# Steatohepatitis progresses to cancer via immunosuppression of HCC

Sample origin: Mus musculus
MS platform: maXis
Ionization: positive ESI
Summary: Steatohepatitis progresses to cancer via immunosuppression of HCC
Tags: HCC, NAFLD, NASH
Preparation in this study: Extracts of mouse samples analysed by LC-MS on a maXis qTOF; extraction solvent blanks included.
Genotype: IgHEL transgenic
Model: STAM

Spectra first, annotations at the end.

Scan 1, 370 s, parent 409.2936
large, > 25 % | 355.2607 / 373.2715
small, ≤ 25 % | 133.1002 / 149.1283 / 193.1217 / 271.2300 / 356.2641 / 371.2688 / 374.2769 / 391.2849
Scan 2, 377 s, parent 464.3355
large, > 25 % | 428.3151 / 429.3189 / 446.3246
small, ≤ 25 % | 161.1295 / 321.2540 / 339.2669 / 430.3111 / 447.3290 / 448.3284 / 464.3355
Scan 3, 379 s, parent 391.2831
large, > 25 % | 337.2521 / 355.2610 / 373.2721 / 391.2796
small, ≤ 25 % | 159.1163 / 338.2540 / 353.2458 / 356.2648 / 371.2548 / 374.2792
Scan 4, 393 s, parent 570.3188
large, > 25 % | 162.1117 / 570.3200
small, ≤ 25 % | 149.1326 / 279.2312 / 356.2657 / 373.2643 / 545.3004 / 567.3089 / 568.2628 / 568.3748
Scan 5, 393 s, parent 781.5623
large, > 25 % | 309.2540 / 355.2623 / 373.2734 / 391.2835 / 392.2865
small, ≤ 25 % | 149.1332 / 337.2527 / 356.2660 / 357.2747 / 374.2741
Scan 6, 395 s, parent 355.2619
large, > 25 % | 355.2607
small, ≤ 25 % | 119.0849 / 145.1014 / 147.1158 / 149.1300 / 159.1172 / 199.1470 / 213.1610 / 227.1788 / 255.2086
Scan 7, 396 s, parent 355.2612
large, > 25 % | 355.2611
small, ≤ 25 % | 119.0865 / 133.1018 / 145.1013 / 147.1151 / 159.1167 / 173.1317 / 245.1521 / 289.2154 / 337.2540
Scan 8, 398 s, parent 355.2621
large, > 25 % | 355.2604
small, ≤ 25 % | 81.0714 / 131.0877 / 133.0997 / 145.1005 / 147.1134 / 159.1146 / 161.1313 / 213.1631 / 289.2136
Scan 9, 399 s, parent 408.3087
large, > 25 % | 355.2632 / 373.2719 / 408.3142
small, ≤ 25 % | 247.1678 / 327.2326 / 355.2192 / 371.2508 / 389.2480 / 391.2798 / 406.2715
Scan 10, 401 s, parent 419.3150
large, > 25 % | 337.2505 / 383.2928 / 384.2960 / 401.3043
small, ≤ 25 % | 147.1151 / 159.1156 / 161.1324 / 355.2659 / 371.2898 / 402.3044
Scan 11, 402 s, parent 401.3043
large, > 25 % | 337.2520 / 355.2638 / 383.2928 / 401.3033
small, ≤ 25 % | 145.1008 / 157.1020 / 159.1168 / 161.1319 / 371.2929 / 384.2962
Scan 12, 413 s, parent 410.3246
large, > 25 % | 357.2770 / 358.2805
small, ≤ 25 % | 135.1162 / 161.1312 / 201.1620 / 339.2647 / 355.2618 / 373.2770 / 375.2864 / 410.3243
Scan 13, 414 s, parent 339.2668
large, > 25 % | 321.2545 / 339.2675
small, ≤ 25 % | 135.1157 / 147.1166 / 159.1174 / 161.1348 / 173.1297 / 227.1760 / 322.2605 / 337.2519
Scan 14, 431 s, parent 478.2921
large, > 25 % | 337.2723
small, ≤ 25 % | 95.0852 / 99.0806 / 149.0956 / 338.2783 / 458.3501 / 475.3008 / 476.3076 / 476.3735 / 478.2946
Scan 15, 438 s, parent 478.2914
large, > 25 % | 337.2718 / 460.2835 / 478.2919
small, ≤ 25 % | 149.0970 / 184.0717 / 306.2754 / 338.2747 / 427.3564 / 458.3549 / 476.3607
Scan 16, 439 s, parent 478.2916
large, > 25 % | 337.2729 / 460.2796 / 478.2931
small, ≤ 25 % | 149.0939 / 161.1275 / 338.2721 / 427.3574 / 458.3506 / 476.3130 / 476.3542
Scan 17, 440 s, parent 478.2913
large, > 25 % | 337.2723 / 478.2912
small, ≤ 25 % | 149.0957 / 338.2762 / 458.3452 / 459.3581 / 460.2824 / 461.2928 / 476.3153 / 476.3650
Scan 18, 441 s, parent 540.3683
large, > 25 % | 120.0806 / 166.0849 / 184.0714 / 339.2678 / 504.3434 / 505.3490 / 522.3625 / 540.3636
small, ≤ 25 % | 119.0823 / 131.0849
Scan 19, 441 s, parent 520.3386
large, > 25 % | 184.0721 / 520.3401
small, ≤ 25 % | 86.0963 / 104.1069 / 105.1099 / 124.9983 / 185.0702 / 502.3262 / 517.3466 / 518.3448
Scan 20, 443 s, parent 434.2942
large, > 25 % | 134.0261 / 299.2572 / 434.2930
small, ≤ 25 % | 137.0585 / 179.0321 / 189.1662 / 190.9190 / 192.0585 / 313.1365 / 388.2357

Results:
1 (409.2936): The ion is C24H41O5+. Class: Steroids and steroid derivatives.
Peaks:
  133.1002 C10H13+
  193.1217 C12H17O2+
  355.2607 C24H35O2+
  373.2715 C24H37O3+
  391.2849 C24H39O4+
2 (464.3355): Ion C27H46NO5+, likely [M+H]+ of C27H45NO5; structure open.
Peaks:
  321.2540 C24H33+
  339.2669 C24H35O+
  428.3151 C27H42NO3+
  446.3246 C27H44NO4+
  464.3355 precursor
3 (391.2831): The ion is C24H39O4+.
Peaks:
  159.1163 C12H15+
  337.2521 C24H33O+
  355.2610 C24H35O2+
  373.2721 C24H37O3+
  391.2796 precursor
4 (570.3188): Not annotated.
5 (781.5623): The ion is C48H77O8+.
Peaks:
  149.1332 C11H17+
  309.2540 C23H33+
  337.2527 C24H33O+
  355.2623 C24H35O2+
  357.2747 C24H37O2+
  373.2734 C24H37O3+
  391.2835 C24H39O4+
6 (355.2619): The ion is C24H35O2+.
Peaks:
  119.0849 C9H11+
  145.1014 C11H13+
  147.1158 C11H15+
  159.1172 C12H15+
  199.1470 C15H19+
  227.1788 C17H23+
  255.2086 C19H27+
  355.2607 precursor
Chance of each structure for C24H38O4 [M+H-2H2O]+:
  Apocholic acid, CC(CCC(=O)O)C1CCC2=C3CCC4CC(O)CCC4(C)C3CC(O)C21C (0.20)
  3a,7k-chenodeoxy-cholic-acid, CC(CCC(=O)O)C1CCC2C3C(=O)CC4CC(O)CCC4(C)C3CCC12C (0.12)
  CC(CCC(=O)O)C1CCC2C3CC(=O)C4CC(O)CCC4(C)C3CCC12C (0.08)
  something else (0.60)
7 (355.2612): The ion is C24H35O2+.
Peaks:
  133.1018 C10H13+
  145.1013 C11H13+
  147.1151 C11H15+
  159.1167 C12H15+
  173.1317 C13H17+
  245.1521 C16H21O2+
  289.2154 C19H29O2+
  337.2540 C24H33O+
  355.2611 precursor
8 (355.2621): The ion is C24H35O2+.
Peaks:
  133.0997 C10H13+
  145.1005 C11H13+
  161.1313 C12H17+
  213.1631 C16H21+
  289.2136 C19H29O2+
  355.2604 precursor
Chance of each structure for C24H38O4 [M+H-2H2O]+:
  CC(CCC(=O)O)C1CCC2C3CC(=O)C4CC(O)CCC4(C)C3CCC12C (0.05)
  3beta,7beta-Dihydroxychol-5-en-24-oic Acid, CC(CCC(=O)O)C1CCC2C3C(O)C=C4CC(O)CCC4(C)C3CCC12C (0.05)
  something else (0.90)
9 (408.3087): The ion is C24H42NO4+.
Peaks:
  247.1678 C16H23O2+
  327.2326 C22H31O2+
  355.2632 C24H35O2+
  373.2719 C24H37O3+
  391.2798 C24H39O4+
Chance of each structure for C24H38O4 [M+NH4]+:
  CC(CCC(=O)O)C1CCC2C3CC(=O)C4CC(O)CCC4(C)C3CCC12C (0.14)
  3a,7k-chenodeoxy-cholic-acid, CC(CCC(=O)O)C1CCC2C3C(=O)CC4CC(O)CCC4(C)C3CCC12C (0.09)
  something else (0.77)
10 (419.3150): Ion C26H43O4+, likely [M+H]+ of C26H42O4; structure open. Class: Steroids and steroid derivatives.
Peaks:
  147.1151 C11H15+
  159.1156 C12H15+
  161.1324 C12H17+
  337.2505 C24H33O+
  371.2898 C25H39O2+
  383.2928 C26H39O2+
  401.3043 C26H41O3+
11 (401.3043): The ion is C26H41O3+.
Peaks:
  145.1008 C11H13+
  159.1168 C12H15+
  161.1319 C12H17+
  337.2520 C24H33O+
  355.2638 C24H35O2+
  371.2929 C25H39O2+
  383.2928 C26H39O2+
  401.3033 precursor
12 (410.3246): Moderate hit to Deoxycholic acid, CC(CCC(=O)O)C1CCC2C3CCC4CC(O)CCC4(C)C3CC(O)C12C; C24H40O4 as [M+NH4]+. The formula is firmer than the structure. Ambiguous: ChenoDeoxyCholic acid (CC(CCC(=O)O)C1CCC2C3C(O)CC4CC(O)CCC4(C)C3CCC12C) fits too.
Peaks:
  135.1162 C10H15+
  161.1312 C12H17+
  339.2647 C24H35O+
  357.2770 C24H37O2+
  375.2864 C24H39O3+
  410.3243 precursor
13 (339.2668): Best ion formula, uncertain: C24H35O+.
Peaks:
  135.1157 C10H15+
  147.1166 C11H15+
  159.1174 C12H15+
  321.2545 C24H33+
  339.2675 precursor
14 (478.2921): The ion is C23H45NO7P+. Class: Glycerophospholipids.
Peaks:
  95.0852 C7H11+
  99.0806 C6H11O+
  149.0956 C10H13O+
  337.2723 C21H37O3+
  478.2946 precursor
15 (478.2914): The ion is C23H45NO7P+.
Peaks:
  184.0717 C5H15NO4P+
  306.2754 C20H36NO+
  337.2718 C21H37O3+
  460.2835 C23H43NO6P+
  478.2919 precursor
16 (478.2916): The ion is C23H45NO7P+.
Peaks:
  337.2729 C21H37O3+
  460.2796 C23H43NO6P+
  478.2931 precursor
17 (478.2913): LPE 18:2, C23H44NO7P, [M+H]+; lysophosphatidylethanolamine by its class-specific fragments.
Peaks:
  149.0957 C10H13O+
  337.2723 C21H37O3+
  460.2824 C23H43NO6P+
  478.2912 precursor
18 (540.3683): Level 3: C33H49NO5 | [M+H]+ | Phenylalanine conjugated chenodeoxycholic acid or isomer | CC(CCC(=O)NC(Cc1ccccc1)C(=O)O)C1CCC2C3C(O)CC4CC(O)CCC4(C)C3CCC12C.
Peaks:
  120.0806 C8H10N+
  131.0849 C10H11+
  166.0849 C9H12NO2+
  339.2678 C24H35O+
  504.3434 C33H46NO3+
  540.3636 precursor
19 (520.3386): lysophosphatidylcholine; LPC 18:2; C26H50NO7P; [M+H]+.
Peaks:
  86.0963 C5H12N+
  104.1069 C5H14NO+
  124.9983 C2H6O4P+
  184.0721 C5H15NO4P+
  502.3262 C26H49NO6P+
  520.3401 precursor
20 (434.2942): Not annotated.
